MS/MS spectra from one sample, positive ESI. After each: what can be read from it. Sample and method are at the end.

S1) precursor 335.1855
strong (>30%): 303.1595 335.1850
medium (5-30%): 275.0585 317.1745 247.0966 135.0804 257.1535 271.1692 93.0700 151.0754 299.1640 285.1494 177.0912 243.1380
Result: The ion is C19H27O5+. Estimated probability 1.00. RT = 8.2 min.
Fragment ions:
m/z 335.1850 C19H27O5+ (precursor)
m/z 317.1745 C19H25O4+ loss of H2O
m/z 303.1595 C18H23O4+ loss of CH4O
m/z 299.1640 C19H23O3+ loss of 2 H2O
m/z 285.1494 C18H21O3+ loss of CH6O2
m/z 271.1692 C18H23O2+ loss of CH2O2 + H2O
m/z 257.1535 C17H21O2+ loss of C2H6O3
m/z 247.0966 C14H15O4+ loss of C5H12O
m/z 243.1380 C16H19O2+ loss of C3H8O3
m/z 177.0912 C11H13O2+ loss of C8H14O3
m/z 151.0754 C9H11O2+ loss of C10H16O3
m/z 135.0804 C9H11O+
m/z 93.0700 C7H9+

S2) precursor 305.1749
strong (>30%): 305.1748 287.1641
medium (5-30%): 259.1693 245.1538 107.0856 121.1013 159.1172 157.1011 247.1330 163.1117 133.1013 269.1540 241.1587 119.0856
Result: The ion is C18H25O4+. Estimated probability 1.00. RT = 8.2 min.
Fragment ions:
m/z 305.1748 C18H25O4+ (precursor)
m/z 287.1641 C18H23O3+ loss of H2O
m/z 269.1540 C18H21O2+ loss of 2 H2O
m/z 259.1693 C17H23O2+ loss of CH2O2
m/z 247.1330 C15H19O3+ loss of C3H6O
m/z 245.1538 C16H21O2+ loss of C2H4O2
m/z 241.1587 C17H21O+ loss of CH2O2 + H2O
m/z 163.1117 C11H15O+ loss of C7H10O3
m/z 159.1172 C12H15+ loss of C6H10O4
m/z 157.1011 C12H13+ loss of C6H12O4
m/z 133.1013 C10H13+ loss of C8H12O4
m/z 121.1013 C9H13+ loss of C9H12O4
m/z 119.0856 C9H11+ loss of C9H14O4
m/z 107.0856 C8H11+ loss of C10H14O4

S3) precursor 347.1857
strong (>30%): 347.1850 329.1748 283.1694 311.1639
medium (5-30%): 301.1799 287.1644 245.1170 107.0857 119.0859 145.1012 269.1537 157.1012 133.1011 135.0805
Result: The ion is C20H27O5+. Estimated probability 1.00. RT = 8.2 min.
Fragment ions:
m/z 347.1850 C20H27O5+ (precursor)
m/z 329.1748 C20H25O4+ loss of H2O
m/z 311.1639 C20H23O3+ loss of 2 H2O
m/z 301.1799 C19H25O3+ loss of CH2O2
m/z 287.1644 C18H23O3+ loss of C2H4O2
m/z 283.1694 C19H23O2+ loss of CH2O2 + H2O
m/z 269.1537 C18H21O2+ loss of C2H6O3
m/z 245.1170 C15H17O3+ loss of C5H10O2
m/z 157.1012 C12H13+ loss of C8H14O5
m/z 145.1012 C11H13+
m/z 135.0805 C9H11O+
m/z 133.1011 C10H13+
m/z 119.0859 C9H11+
m/z 107.0857 C8H11+

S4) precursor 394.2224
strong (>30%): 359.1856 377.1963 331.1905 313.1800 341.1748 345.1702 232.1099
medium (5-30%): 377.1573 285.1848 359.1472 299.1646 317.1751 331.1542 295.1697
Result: Likely formula C21H28O6 ([M+NH4]+, ion C21H32NO6+). Estimated probability 0.95. RT = 8.2 min.
Fragment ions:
m/z 377.1963 C21H29O6+ loss of NH3
m/z 359.1856 C21H27O5+ loss of H2O + NH3
m/z 345.1702 C20H25O5+ loss of CH7NO
m/z 341.1748 C21H25O4+ loss of 2 H2O + NH3
m/z 331.1905 C20H27O4+ loss of CH5NO2
m/z 331.1542 C19H23O5+ loss of C2H9NO
m/z 317.1751 C19H25O4+ loss of C2H7NO2
m/z 313.1800 C20H25O3+ loss of CH7NO3
m/z 299.1646 C19H23O3+ loss of C2H9NO3
m/z 295.1697 C20H23O2+ loss of CH9NO4
m/z 285.1848 C19H25O2+ loss of C2H7NO4
m/z 232.1099 C14H16O3+•

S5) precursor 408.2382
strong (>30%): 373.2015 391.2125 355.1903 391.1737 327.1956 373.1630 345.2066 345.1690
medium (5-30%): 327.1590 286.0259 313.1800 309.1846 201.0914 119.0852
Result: Likely formula C22H30O6 ([M+NH4]+, ion C22H34NO6+). Estimated probability 0.96. RT = 8.2 min.
Fragment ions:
m/z 391.2125 C22H31O6+ loss of NH3
m/z 373.2015 C22H29O5+ loss of H2O + NH3
m/z 355.1903 C22H27O4+ loss of 2 H2O + NH3
m/z 345.2066 C21H29O4+ loss of CH5NO2
m/z 345.1690 C20H25O5+ loss of C2H9NO
m/z 327.1956 C21H27O3+ loss of CH7NO3
m/z 327.1590 C20H23O4+ loss of C2H11NO2
m/z 313.1800 C20H25O3+ loss of C2H9NO3
m/z 309.1846 C21H25O2+ loss of CH9NO4
m/z 201.0914 C13H13O2+
m/z 119.0852 C9H11+

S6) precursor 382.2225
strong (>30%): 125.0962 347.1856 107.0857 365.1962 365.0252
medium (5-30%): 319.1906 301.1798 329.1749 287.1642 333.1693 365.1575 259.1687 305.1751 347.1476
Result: Likely formula C20H28O6 ([M+NH4]+, ion C20H32NO6+). Estimated probability 0.97. RT = 8.3 min.
Fragment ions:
m/z 365.1962 C20H29O6+ loss of NH3
m/z 347.1856 C20H27O5+ loss of H2O + NH3
m/z 333.1693 C19H25O5+ loss of CH7NO
m/z 329.1749 C20H25O4+ loss of 2 H2O + NH3
m/z 319.1906 C19H27O4+ loss of CH5NO2
m/z 305.1751 C18H25O4+ loss of C2H7NO2
m/z 301.1798 C19H25O3+ loss of CH7NO3
m/z 287.1642 C18H23O3+ loss of C2H9NO3
m/z 259.1687 C17H23O2+ loss of C3H9NO4
m/z 125.0962 C8H13O+
m/z 107.0857 C8H11+

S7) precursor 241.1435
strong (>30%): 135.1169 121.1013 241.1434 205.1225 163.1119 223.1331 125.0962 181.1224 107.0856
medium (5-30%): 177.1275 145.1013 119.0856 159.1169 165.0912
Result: Likely formula C13H20O4 ([M+H]+, ion C13H21O4+). Estimated probability 0.96. RT = 8.3 min.
Fragment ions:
m/z 241.1434 C13H21O4+ (precursor)
m/z 223.1331 C13H19O3+ loss of H2O
m/z 205.1225 C13H17O2+ loss of 2 H2O
m/z 181.1224 C11H17O2+ loss of C2H4O2
m/z 177.1275 C12H17O+ loss of CH2O2 + H2O
m/z 165.0912 C10H13O2+ loss of C3H8O2
m/z 163.1119 C11H15O+ loss of C2H6O3
m/z 159.1169 C12H15+ loss of CH6O4
m/z 145.1013 C11H13+ loss of C2H8O4
m/z 135.1169 C10H15+ loss of C3H6O4
m/z 125.0962 C8H13O+ loss of C5H8O3
m/z 121.1013 C9H13+ loss of C4H8O4
m/z 119.0856 C9H11+ loss of C4H10O4
m/z 107.0856 C8H11+ loss of C5H10O4

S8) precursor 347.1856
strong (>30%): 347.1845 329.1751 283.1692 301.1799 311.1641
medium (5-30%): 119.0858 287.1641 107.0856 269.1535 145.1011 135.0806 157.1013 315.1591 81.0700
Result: The ion is C20H27O5+. Estimated probability 1.00. RT = 8.3 min.
Fragment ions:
m/z 347.1845 C20H27O5+ (precursor)
m/z 329.1751 C20H25O4+ loss of H2O
m/z 315.1591 C19H23O4+ loss of CH4O
m/z 311.1641 C20H23O3+ loss of 2 H2O
m/z 301.1799 C19H25O3+ loss of CH2O2
m/z 287.1641 C18H23O3+ loss of C2H4O2
m/z 283.1692 C19H23O2+ loss of CH2O2 + H2O
m/z 269.1535 C18H21O2+ loss of C2H6O3
m/z 157.1013 C12H13+ loss of C8H14O5
m/z 145.1011 C11H13+
m/z 135.0806 C9H11O+
m/z 119.0858 C9H11+
m/z 107.0856 C8H11+
m/z 81.0700 C6H9+

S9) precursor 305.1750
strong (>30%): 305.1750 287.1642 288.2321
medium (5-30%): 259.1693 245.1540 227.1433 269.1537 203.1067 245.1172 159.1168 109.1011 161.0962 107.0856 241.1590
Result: The ion is C18H25O4+. Estimated probability 1.00. RT = 8.3 min.
Fragment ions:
m/z 305.1750 C18H25O4+ (precursor)
m/z 287.1642 C18H23O3+ loss of H2O
m/z 269.1537 C18H21O2+ loss of 2 H2O
m/z 259.1693 C17H23O2+ loss of CH2O2
m/z 245.1540 C16H21O2+ loss of C2H4O2
m/z 245.1172 C15H17O3+ loss of C3H8O
m/z 241.1590 C17H21O+ loss of CH2O2 + H2O
m/z 227.1433 C16H19O+ loss of C2H6O3
m/z 203.1067 C13H15O2+ loss of C5H10O2
m/z 161.0962 C11H13O+ loss of C7H12O3
m/z 159.1168 C12H15+ loss of C6H10O4
m/z 109.1011 C8H13+ loss of C10H12O4
m/z 107.0856 C8H11+ loss of C10H14O4

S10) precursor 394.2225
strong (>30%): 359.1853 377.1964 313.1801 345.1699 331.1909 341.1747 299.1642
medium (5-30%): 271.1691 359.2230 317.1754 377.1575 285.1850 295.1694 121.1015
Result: Likely formula C21H28O6 ([M+NH4]+, ion C21H32NO6+). Estimated probability 0.95. RT = 8.3 min.
Fragment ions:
m/z 377.1964 C21H29O6+ loss of NH3
m/z 359.1853 C21H27O5+ loss of H2O + NH3
m/z 345.1699 C20H25O5+ loss of CH7NO
m/z 341.1747 C21H25O4+ loss of 2 H2O + NH3
m/z 331.1909 C20H27O4+ loss of CH5NO2
m/z 317.1754 C19H25O4+ loss of C2H7NO2
m/z 313.1801 C20H25O3+ loss of CH7NO3
m/z 299.1642 C19H23O3+ loss of C2H9NO3
m/z 295.1694 C20H23O2+ loss of CH9NO4
m/z 285.1850 C19H25O2+ loss of C2H7NO4
m/z 271.1691 C18H23O2+ loss of C3H9NO4
m/z 121.1015 C9H13+

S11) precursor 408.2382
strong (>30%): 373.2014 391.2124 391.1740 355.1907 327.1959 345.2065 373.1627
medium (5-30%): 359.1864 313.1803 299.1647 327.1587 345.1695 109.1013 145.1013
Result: Likely formula C22H30O6 ([M+NH4]+, ion C22H34NO6+). Estimated probability 0.93. RT = 8.3 min.
Fragment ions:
m/z 391.2124 C22H31O6+ loss of NH3
m/z 373.2014 C22H29O5+ loss of H2O + NH3
m/z 359.1864 C21H27O5+ loss of CH7NO
m/z 355.1907 C22H27O4+ loss of 2 H2O + NH3
m/z 345.2065 C21H29O4+ loss of CH5NO2
m/z 345.1695 C20H25O5+ loss of C2H9NO
m/z 327.1959 C21H27O3+ loss of CH7NO3
m/z 327.1587 C20H23O4+ loss of C2H11NO2
m/z 313.1803 C20H25O3+ loss of C2H9NO3
m/z 299.1647 C19H23O3+ loss of C3H11NO3
m/z 145.1013 C11H13+
m/z 109.1013 C8H13+

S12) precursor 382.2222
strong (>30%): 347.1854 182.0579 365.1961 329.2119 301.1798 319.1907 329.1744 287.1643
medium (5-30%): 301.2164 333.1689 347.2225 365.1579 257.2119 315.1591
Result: Likely formula C20H28O6 ([M+NH4]+, ion C20H32NO6+). Estimated probability 0.99. RT = 8.4 min.
Structure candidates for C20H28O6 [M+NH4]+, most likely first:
Penioxalicin, C=C1CC2OC(=O)C(C)C2C(C)(CC(=O)O)C1CCC(C)=C(C)C(=O)O: 8%
COC(=O)C1(C)CCCC2(C)C(CCC3=CC(=O)OC3)OC(=O)CCC12: 5%
CC1=CC2OC(=O)CC3C(C)(CC(=O)O)C(C(C)(C)C(=O)O)CCC23C1: 4%
none of these: 83%
Fragment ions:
m/z 365.1961 C20H29O6+ loss of NH3
m/z 347.1854 C20H27O5+ loss of H2O + NH3
m/z 333.1689 C19H25O5+ loss of CH7NO
m/z 329.1744 C20H25O4+ loss of 2 H2O + NH3
m/z 319.1907 C19H27O4+ loss of CH5NO2
m/z 315.1591 C19H23O4+ loss of CH9NO2
m/z 301.1798 C19H25O3+ loss of CH7NO3
m/z 287.1643 C18H23O3+ loss of C2H9NO3
m/z 257.2119 C15H29O3+ loss of C5H3NO3
m/z 182.0579 C9H10O4+•

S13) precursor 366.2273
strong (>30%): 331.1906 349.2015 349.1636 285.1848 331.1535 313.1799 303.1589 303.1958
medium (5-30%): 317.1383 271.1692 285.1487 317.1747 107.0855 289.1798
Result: Likely formula C20H28O5 ([M+NH4]+, ion C20H32NO5+). Estimated probability 0.98. RT = 8.4 min.
Fragment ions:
m/z 349.2015 C20H29O5+ loss of NH3
m/z 331.1906 C20H27O4+ loss of H2O + NH3
m/z 317.1747 C19H25O4+ loss of CH7NO
m/z 313.1799 C20H25O3+ loss of 2 H2O + NH3
m/z 303.1958 C19H27O3+ loss of CH5NO2
m/z 303.1589 C18H23O4+ loss of C2H9NO
m/z 289.1798 C18H25O3+ loss of C2H7NO2
m/z 285.1848 C19H25O2+ loss of CH7NO3
m/z 285.1487 C18H21O3+ loss of C2H11NO2
m/z 271.1692 C18H23O2+ loss of C2H9NO3
m/z 107.0855 C8H11+

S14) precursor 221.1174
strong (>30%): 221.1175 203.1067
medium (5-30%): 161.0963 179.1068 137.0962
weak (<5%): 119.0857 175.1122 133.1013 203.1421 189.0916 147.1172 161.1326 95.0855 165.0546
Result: The ion is C13H17O3+. Estimated probability 1.00. RT = 8.5 min.
Fragment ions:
m/z 221.1175 C13H17O3+ (precursor)
m/z 203.1067 C13H15O2+ loss of H2O
m/z 189.0916 C12H13O2+ loss of CH4O
m/z 179.1068 C11H15O2+ loss of C2H2O
m/z 175.1122 C12H15O+ loss of CH2O2
m/z 165.0546 C9H9O3+ loss of C4H8
m/z 161.0963 C11H13O+ loss of C2H4O2
m/z 147.1172 C11H15+ loss of C2H2O3
m/z 137.0962 C9H13O+ loss of C4H4O2
m/z 133.1013 C10H13+ loss of C3H4O3
m/z 119.0857 C9H11+ loss of C4H6O3
m/z 95.0855 C7H11+ loss of C6H6O3

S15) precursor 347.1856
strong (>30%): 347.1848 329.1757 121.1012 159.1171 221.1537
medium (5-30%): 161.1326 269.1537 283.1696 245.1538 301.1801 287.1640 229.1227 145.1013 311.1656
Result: The ion is C20H27O5+. Estimated probability 1.00. RT = 8.5 min.
Fragment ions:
m/z 347.1848 C20H27O5+ (precursor)
m/z 329.1757 C20H25O4+ loss of H2O
m/z 301.1801 C19H25O3+ loss of CH2O2
m/z 287.1640 C18H23O3+ loss of C2H4O2
m/z 283.1696 C19H23O2+ loss of CH2O2 + H2O
m/z 269.1537 C18H21O2+ loss of C2H6O3
m/z 245.1538 C16H21O2+ loss of C4H6O3
m/z 229.1227 C15H17O2+ loss of C5H10O3
m/z 221.1537 C14H21O2+ loss of C6H6O3
m/z 161.1326 C12H17+ loss of C8H10O5
m/z 159.1171 C12H15+ loss of C8H12O5
m/z 145.1013 C11H13+
m/z 121.1012 C9H13+

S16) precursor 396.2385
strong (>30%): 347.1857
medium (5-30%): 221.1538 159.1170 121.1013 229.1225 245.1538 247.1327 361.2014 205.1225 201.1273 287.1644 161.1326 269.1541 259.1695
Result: Likely formula C21H30O6 ([M+NH4]+, ion C21H34NO6+). Estimated probability 0.99. RT = 8.5 min.
Fragment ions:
m/z 361.2014 C21H29O5+ loss of H2O + NH3
m/z 347.1857 C20H27O5+ loss of CH7NO
m/z 287.1644 C18H23O3+ loss of C3H11NO3
m/z 269.1541 C18H21O2+ loss of C3H13NO4
m/z 259.1695 C17H23O2+ loss of C4H11NO4
m/z 247.1327 C15H19O3+ loss of C6H15NO3
m/z 245.1538 C16H21O2+ loss of C5H13NO4
m/z 221.1538 C14H21O2+ loss of C7H13NO4
m/z 205.1225 C13H17O2+ loss of C8H17NO4
m/z 201.1273 C14H17O+ loss of C7H17NO5
m/z 161.1326 C12H17+
m/z 159.1170 C12H15+
m/z 121.1013 C9H13+

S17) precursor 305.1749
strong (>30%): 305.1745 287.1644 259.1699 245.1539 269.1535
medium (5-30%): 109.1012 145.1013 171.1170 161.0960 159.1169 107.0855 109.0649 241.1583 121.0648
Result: The ion is C18H25O4+. Estimated probability 1.00. RT = 8.5 min.
Fragment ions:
m/z 305.1745 C18H25O4+ (precursor)
m/z 287.1644 C18H23O3+ loss of H2O
m/z 269.1535 C18H21O2+ loss of 2 H2O
m/z 259.1699 C17H23O2+ loss of CH2O2
m/z 245.1539 C16H21O2+ loss of C2H4O2
m/z 241.1583 C17H21O+ loss of CH2O2 + H2O
m/z 171.1170 C13H15+ loss of C5H10O4
m/z 161.0960 C11H13O+ loss of C7H12O3
m/z 159.1169 C12H15+ loss of C6H10O4
m/z 145.1013 C11H13+ loss of C7H12O4
m/z 121.0648 C8H9O+ loss of C10H16O3
m/z 109.1012 C8H13+ loss of C10H12O4
m/z 109.0649 C7H9O+ loss of C11H16O3
m/z 107.0855 C8H11+ loss of C10H14O4

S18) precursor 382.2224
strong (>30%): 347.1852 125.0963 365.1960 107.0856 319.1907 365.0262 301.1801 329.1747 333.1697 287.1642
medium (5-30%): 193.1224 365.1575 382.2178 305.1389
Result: Likely formula C20H28O6 ([M+NH4]+, ion C20H32NO6+). Estimated probability 0.97. RT = 8.5 min.
Fragment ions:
m/z 365.1960 C20H29O6+ loss of NH3
m/z 347.1852 C20H27O5+ loss of H2O + NH3
m/z 333.1697 C19H25O5+ loss of CH7NO
m/z 329.1747 C20H25O4+ loss of 2 H2O + NH3
m/z 319.1907 C19H27O4+ loss of CH5NO2
m/z 305.1389 C17H21O5+ loss of C3H11NO
m/z 301.1801 C19H25O3+ loss of CH7NO3
m/z 287.1642 C18H23O3+ loss of C2H9NO3
m/z 193.1224 C12H17O2+ loss of C8H15NO4
m/z 125.0963 C8H13O+
m/z 107.0856 C8H11+

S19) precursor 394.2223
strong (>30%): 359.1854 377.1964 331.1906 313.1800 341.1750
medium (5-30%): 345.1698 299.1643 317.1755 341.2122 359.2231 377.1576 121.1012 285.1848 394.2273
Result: Likely formula C21H28O6 ([M+NH4]+, ion C21H32NO6+). Estimated probability 0.94. RT = 8.5 min.
Fragment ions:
m/z 394.2273 C21H32NO6+ (precursor)
m/z 377.1964 C21H29O6+ loss of NH3
m/z 359.1854 C21H27O5+ loss of H2O + NH3
m/z 345.1698 C20H25O5+ loss of CH7NO
m/z 341.1750 C21H25O4+ loss of 2 H2O + NH3
m/z 331.1906 C20H27O4+ loss of CH5NO2
m/z 317.1755 C19H25O4+ loss of C2H7NO2
m/z 313.1800 C20H25O3+ loss of CH7NO3
m/z 299.1643 C19H23O3+ loss of C2H9NO3
m/z 285.1848 C19H25O2+ loss of C2H7NO4
m/z 121.1012 C9H13+

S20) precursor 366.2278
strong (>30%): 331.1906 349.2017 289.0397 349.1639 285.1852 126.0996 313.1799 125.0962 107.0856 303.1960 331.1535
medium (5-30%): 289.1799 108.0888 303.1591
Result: Likely formula C20H28O5 ([M+NH4]+, ion C20H32NO5+). Estimated probability 0.98. RT = 8.5 min.
Fragment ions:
m/z 349.2017 C20H29O5+ loss of NH3
m/z 331.1906 C20H27O4+ loss of H2O + NH3
m/z 313.1799 C20H25O3+ loss of 2 H2O + NH3
m/z 303.1960 C19H27O3+ loss of CH5NO2
m/z 303.1591 C18H23O4+ loss of C2H9NO
m/z 289.1799 C18H25O3+ loss of C2H7NO2
m/z 285.1852 C19H25O2+ loss of CH7NO3
m/z 125.0962 C8H13O+
m/z 107.0856 C8H11+

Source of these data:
Source given for the study: Ocean Environmental Samples
MS platform: Q Exactive
Method: Q Exactive LC-MS
Title: 220420 PlumesBlooms EnvMetabOrbi
